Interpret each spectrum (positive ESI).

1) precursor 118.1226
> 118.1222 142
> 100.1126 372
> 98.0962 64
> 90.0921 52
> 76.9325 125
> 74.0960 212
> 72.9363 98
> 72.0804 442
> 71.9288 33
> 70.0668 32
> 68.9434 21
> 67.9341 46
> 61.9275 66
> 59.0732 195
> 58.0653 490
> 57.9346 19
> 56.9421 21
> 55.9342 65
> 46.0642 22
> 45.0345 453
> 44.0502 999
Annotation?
Putatively N,N-Diethylethanolamine (C6H15NO, [M+H]+): CCN(CC)CCO. Belongs to Organic nitrogen compounds / Organonitrogen compounds. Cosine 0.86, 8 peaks.
Annotated peaks: 44.0502 C2H6N+ (loss of C4H10O); 46.0642 C2H8N+ (loss of C4H8O); 58.0653 C3H8N+ (loss of C3H8O); 72.0804 C4H10N+ (loss of C2H6O); 74.0960 C4H12N+ (loss of C2H4O); 100.1126 C6H14N+ (loss of H2O); 118.1222 C6H16NO+ (precursor)

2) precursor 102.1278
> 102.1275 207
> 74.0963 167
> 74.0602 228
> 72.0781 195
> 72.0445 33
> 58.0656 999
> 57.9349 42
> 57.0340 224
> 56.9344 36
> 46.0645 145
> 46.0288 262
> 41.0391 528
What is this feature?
Likely formula C6H15N ([M+H]+, ion C6H16N+). Likely class: Organonitrogen compounds. Estimated probability 0.92.
Annotated peaks: 41.0391 C3H5+ (loss of C3H11N); 46.0645 C2H8N+ (loss of C4H8); 58.0656 C3H8N+ (loss of C3H8); 74.0963 C4H12N+ (loss of C2H4); 102.1275 C6H16N+ (precursor)
Ranked candidates for C6H15N [M+H]+: Triethylamine, CCN(CC)CC 0.34; something else 0.66

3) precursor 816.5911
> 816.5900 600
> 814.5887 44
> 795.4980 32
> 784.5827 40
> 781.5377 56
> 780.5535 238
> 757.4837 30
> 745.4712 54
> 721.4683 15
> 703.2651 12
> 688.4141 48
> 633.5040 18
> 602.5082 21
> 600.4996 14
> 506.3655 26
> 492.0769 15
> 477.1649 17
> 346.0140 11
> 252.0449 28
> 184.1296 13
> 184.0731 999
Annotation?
Lipid: PC O-40:8 (C48H82NO7P, [M+H]+).
Annotated peaks: 184.0731 C5H15NO4P+; 816.5900 C48H83NO7P+ (precursor)

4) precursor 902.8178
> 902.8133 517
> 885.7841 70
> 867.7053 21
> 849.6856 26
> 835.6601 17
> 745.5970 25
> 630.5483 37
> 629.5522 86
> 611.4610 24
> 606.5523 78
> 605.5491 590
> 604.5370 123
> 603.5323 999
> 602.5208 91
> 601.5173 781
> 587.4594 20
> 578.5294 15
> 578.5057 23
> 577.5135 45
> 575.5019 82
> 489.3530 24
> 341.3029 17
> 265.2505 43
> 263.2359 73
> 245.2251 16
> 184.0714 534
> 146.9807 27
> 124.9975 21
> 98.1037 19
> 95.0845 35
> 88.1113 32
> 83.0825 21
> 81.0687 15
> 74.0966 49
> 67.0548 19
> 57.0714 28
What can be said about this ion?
Lipid: TG 54:3 (C57H104O6, [M+NH4]+).
Annotated peaks: 74.0966 C4H12N+; 263.2359 C18H31O+; 575.5019 C37H67O4+; 601.5173 C39H69O4+; 603.5323 C39H71O4+; 605.5491 C39H73O4+; 902.8133 C57H108NO6+ (precursor)

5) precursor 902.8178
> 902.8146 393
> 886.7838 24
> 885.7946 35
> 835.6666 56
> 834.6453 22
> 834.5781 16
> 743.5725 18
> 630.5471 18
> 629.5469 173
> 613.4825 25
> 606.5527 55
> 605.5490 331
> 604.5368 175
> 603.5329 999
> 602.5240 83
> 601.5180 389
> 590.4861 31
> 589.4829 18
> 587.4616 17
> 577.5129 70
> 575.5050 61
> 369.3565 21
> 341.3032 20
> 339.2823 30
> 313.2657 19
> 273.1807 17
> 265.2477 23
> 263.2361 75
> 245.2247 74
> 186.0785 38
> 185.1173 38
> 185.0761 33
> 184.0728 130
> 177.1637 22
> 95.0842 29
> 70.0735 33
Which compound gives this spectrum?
triacylglycerol; TG 54:3; C57H104O6; [M+NH4]+.
Annotated peaks: 263.2361 C18H31O+; 601.5180 C39H69O4+; 603.5329 C39H71O4+; 605.5490 C39H73O4+; 902.8146 C57H108NO6+ (precursor)

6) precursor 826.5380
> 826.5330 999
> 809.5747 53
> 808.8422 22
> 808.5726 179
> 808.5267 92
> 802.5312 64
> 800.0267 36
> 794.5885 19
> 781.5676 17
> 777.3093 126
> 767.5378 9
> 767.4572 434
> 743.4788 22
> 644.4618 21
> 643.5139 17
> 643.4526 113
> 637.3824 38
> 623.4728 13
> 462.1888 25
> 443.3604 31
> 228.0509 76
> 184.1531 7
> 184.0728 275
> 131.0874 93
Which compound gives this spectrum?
Level 3: PC 40:10 | C48H76NO8P | [M+H]+.
Annotated peaks: 184.0728 C5H15NO4P+; 743.4788 C47H68O5P+ (loss of CH9NO3); 808.5267 C48H75NO7P+ (loss of H2O); 826.5330 C48H77NO8P+ (precursor)

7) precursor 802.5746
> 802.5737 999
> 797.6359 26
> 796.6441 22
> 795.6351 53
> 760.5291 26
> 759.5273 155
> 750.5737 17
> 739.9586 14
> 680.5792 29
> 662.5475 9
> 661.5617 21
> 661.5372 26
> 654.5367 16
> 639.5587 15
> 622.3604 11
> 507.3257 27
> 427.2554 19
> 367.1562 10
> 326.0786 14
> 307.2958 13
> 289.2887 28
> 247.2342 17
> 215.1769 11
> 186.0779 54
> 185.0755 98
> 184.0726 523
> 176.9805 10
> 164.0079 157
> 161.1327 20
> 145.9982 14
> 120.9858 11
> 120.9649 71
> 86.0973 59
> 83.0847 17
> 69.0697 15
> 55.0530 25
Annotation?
Level 4: C47H81NO7P+.
Annotated peaks: 184.0726 C5H15NO4P+; 289.2887 C21H37+; 802.5737 C47H81NO7P+ (precursor)

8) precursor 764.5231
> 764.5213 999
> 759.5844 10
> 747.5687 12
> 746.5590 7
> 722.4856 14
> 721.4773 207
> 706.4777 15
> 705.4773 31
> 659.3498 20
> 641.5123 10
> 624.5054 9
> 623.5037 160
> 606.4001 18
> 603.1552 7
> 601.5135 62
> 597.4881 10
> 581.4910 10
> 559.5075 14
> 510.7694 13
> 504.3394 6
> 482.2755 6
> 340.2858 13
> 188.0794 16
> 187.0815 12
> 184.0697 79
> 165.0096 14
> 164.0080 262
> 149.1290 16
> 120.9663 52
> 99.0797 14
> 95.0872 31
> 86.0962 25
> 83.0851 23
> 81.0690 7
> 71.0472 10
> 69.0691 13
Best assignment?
Ion formula C41H76NNaO8P+; adduct and structure open. Likely class: Glycerophospholipids. Estimated probability 0.98.
Annotated peaks: 69.0691 C5H9+; 83.0851 C6H11+; 86.0962 C5H12N+; 99.0797 C6H11O+; 164.0080 C2H8NNaO4P+; 559.5075 C37H67O3+; 623.5037 C37H70NO4P+•; 721.4773 C39H71NaO8P+ (loss of C2H5N); 764.5213 C41H76NNaO8P+ (precursor)

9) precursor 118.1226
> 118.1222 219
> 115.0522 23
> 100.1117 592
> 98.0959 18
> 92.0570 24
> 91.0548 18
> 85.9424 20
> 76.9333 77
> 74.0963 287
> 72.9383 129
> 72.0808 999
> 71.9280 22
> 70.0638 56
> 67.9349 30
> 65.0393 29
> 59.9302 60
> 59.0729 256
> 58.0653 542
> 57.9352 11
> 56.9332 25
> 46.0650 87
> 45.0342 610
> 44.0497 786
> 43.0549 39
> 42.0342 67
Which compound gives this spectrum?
[M+H]+ of N,N-Diethylethanolamine (C6H15NO); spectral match. CCN(CC)CCO. Compound class: Organic nitrogen compounds > Organonitrogen compounds. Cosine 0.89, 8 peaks.
Annotated peaks: 44.0497 C2H6N+ (loss of C4H10O); 45.0342 C2H5O+ (loss of C4H11N); 46.0650 C2H8N+ (loss of C4H8O); 58.0653 C3H8N+ (loss of C3H8O); 72.0808 C4H10N+ (loss of C2H6O); 74.0963 C4H12N+ (loss of C2H4O); 100.1117 C6H14N+ (loss of H2O); 118.1222 C6H16NO+ (precursor)

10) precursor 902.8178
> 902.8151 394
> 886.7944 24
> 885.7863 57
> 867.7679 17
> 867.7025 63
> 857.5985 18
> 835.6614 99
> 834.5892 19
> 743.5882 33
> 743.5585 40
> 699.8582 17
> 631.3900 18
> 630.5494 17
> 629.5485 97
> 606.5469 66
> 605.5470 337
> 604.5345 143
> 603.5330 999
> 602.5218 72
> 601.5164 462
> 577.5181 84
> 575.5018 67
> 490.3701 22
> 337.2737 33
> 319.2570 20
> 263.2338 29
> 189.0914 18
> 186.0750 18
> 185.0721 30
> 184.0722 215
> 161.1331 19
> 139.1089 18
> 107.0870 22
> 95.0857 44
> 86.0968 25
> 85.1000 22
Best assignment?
triacylglycerol; TG 54:3; C57H104O6; [M+NH4]+.
Annotated peaks: 95.0857 C7H11+; 575.5018 C37H67O4+; 577.5181 C37H69O4+; 601.5164 C39H69O4+; 603.5330 C39H71O4+; 629.5485 C41H73O4+; 902.8151 C57H108NO6+ (precursor)

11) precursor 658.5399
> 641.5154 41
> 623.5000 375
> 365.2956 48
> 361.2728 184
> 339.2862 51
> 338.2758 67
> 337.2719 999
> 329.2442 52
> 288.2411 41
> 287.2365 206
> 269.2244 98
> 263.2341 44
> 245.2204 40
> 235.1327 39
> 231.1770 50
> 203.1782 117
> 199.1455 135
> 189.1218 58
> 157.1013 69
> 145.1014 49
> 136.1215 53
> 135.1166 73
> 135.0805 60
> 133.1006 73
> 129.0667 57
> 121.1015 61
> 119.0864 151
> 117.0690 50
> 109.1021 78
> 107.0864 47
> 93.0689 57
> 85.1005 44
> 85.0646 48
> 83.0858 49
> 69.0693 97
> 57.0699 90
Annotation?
[M+NH4]+ of DG 18:2_20:4, C41H68O5 (rule-based lipid annotation). Double-bond positions are not determined.
Annotated peaks: 57.0699 C4H9+; 69.0693 C5H9+; 83.0858 C6H11+; 85.0646 C5H9O+; 85.1005 C6H13+; 93.0689 C7H9+; 117.0690 C9H9+; 121.1015 C9H13+; 133.1006 C10H13+; 135.0805 C9H11O+; 135.1166 C10H15+; 145.1014 C11H13+; 157.1013 C12H13+; 203.1782 C15H23+; 287.2365 C20H31O+; 361.2728 C23H37O3+

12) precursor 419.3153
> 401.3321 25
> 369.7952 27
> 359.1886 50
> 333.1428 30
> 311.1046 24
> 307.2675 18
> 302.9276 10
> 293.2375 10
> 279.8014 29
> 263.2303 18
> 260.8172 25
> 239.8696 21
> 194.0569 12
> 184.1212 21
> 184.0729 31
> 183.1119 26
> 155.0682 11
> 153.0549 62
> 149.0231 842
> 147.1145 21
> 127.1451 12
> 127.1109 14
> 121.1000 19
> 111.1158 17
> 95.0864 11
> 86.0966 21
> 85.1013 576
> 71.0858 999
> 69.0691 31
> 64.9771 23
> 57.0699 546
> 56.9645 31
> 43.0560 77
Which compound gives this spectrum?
Level 2: Bis(3,5,5-trimethylhexyl) phthalate | C26H42O4 | [M+H]+ | CC(CCOC(=O)c1ccccc1C(=O)OCCC(C)CC(C)(C)C)CC(C)(C)C A positional isomer or stereoisomer could give the same spectrum. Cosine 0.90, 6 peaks.
Annotated peaks: 57.0699 C4H9+; 71.0858 C5H11+; 85.1013 C6H13+; 149.0231 C8H5O3+

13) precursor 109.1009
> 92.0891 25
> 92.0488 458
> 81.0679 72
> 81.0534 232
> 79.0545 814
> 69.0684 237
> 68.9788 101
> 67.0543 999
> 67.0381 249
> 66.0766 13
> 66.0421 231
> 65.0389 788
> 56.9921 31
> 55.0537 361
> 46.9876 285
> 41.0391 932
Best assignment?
Ion formula C8H13+; adduct and structure open. Estimated probability 0.99.
Annotated peaks: 41.0391 C3H5+ (loss of C5H8); 55.0537 C4H7+ (loss of C4H6); 65.0389 C5H5+ (loss of C3H8); 67.0543 C5H7+ (loss of C3H6); 79.0545 C6H7+ (loss of C2H6)

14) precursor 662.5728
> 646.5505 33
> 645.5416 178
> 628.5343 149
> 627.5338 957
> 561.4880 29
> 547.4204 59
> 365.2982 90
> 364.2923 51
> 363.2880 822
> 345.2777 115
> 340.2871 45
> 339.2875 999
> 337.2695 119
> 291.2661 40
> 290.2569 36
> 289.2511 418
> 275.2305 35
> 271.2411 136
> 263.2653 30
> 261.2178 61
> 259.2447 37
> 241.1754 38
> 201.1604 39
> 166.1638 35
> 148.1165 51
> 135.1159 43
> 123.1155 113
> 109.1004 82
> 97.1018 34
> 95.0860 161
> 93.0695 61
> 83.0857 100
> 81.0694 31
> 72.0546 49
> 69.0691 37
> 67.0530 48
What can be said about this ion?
diacylglycerol; DG 18:1_20:3; C41H72O5; [M+NH4]+.
Annotated peaks: 83.0857 C6H11+; 93.0695 C7H9+; 95.0860 C7H11+; 109.1004 C8H13+; 135.1159 C10H15+; 271.2411 C20H31+; 345.2777 C23H37O2+; 363.2880 C23H39O3+; 627.5338 C41H71O4+ (loss of H2O + NH3)

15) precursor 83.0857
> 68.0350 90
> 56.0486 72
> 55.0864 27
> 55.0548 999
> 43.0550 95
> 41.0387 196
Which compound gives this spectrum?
Ion formula C6H11+; adduct and structure open. Estimated probability 0.94.
Annotated peaks: 41.0387 C3H5+ (loss of C3H6); 43.0550 C3H7+ (loss of C3H4); 55.0548 C4H7+ (loss of C2H4)

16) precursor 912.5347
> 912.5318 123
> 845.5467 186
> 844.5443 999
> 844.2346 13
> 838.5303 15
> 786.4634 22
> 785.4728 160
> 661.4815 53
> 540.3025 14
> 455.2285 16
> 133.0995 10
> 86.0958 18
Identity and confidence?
Unassigned.

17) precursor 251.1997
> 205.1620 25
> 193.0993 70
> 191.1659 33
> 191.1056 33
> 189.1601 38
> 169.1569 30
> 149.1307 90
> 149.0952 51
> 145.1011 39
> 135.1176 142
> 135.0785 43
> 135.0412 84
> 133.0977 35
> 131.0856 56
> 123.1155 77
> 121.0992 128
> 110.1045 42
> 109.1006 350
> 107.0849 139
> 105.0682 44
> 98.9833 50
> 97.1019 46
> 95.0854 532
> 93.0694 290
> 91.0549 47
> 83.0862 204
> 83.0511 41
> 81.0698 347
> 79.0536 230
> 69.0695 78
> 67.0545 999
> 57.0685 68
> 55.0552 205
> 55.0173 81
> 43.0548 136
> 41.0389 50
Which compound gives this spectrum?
Ion formula C16H27O2+; adduct and structure open. Likely class: Fatty Acyls. Estimated probability 1.00.
Annotated peaks: 41.0389 C3H5+; 43.0548 C3H7+; 55.0173 C3H3O+; 67.0545 C5H7+; 69.0695 C5H9+; 79.0536 C6H7+; 81.0698 C6H9+; 83.0862 C6H11+; 91.0549 C7H7+; 93.0694 C7H9+; 95.0854 C7H11+; 97.1019 C7H13+; 107.0849 C8H11+; 109.1006 C8H13+; 131.0856 C10H11+; 135.1176 C10H15+; 149.0952 C10H13O+

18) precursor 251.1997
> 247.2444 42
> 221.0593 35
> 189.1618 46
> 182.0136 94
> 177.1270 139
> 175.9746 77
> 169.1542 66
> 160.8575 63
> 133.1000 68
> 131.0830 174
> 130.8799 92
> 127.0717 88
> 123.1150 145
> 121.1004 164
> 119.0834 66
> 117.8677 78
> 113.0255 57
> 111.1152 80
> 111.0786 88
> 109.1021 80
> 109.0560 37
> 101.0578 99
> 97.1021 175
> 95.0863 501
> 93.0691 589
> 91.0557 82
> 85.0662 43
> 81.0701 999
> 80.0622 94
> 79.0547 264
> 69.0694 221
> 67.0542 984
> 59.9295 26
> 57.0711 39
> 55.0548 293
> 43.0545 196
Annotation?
Ion formula C16H27O2+; adduct and structure open. Likely class: Fatty Acyls. Estimated probability 1.00.
Annotated peaks: 43.0545 C3H7+; 55.0548 C4H7+; 67.0542 C5H7+; 69.0694 C5H9+; 79.0547 C6H7+; 81.0701 C6H9+; 93.0691 C7H9+; 95.0863 C7H11+; 121.1004 C9H13+; 133.1000 C10H13+; 177.1270 C12H17O+ (loss of C4H10O)

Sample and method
Sample origin: Homo sapiens
Acquired on: 6545 Q-TOF LC/MS
Study: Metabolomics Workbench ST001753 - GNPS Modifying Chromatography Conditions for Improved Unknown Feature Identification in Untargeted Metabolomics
